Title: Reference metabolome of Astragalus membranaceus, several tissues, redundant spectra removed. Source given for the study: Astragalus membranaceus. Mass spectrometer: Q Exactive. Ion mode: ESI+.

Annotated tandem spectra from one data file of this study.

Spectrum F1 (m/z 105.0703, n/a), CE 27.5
53.0396 1 C4H5+ (C4H4 lost)
77.0393 1 C6H5+ (C2H4 lost)
79.0550 18 C6H7+ (C2H2 lost)
95.0497 6
103.0547 11
105.0704 100 precursor
What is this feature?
Ion formula C8H9+; adduct and structure open.

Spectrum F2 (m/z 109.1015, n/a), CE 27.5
53.0396 4 C4H5+ (C4H8 lost)
55.0552 5 C4H7+ (C4H6 lost)
67.0551 86 C5H7+ (C3H6 lost)
79.0550 6 C6H7+ (C2H6 lost)
81.0343 9
81.0707 28 C6H9+ (C2H4 lost)
107.0861 4
109.1016 100 precursor
Identity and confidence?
Ion formula C8H13+; adduct and structure open.

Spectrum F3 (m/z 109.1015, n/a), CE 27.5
55.0552 6 C4H7+ (C4H6 lost)
67.0551 100 C5H7+ (C3H6 lost)
81.0706 24 C6H9+ (C2H4 lost)
109.1016 92 precursor
Best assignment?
Ion formula C8H13+; adduct and structure open.

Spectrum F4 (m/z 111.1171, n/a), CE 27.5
55.0552 22 C4H7+ (C4H8 lost)
69.0707 100 C5H9+ (C3H6 lost)
Identity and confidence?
Ion formula C8H15+; adduct and structure open.

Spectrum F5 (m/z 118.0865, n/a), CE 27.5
55.0552 10 C4H7+ (CH5NO2 lost)
72.0816 100 C4H10N+ (CH2O2 lost)
82.0145 6
100.0248 22
Annotation?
Ion formula C5H12NO2+; adduct and structure open. Class: Carboxylic acids and derivatives.
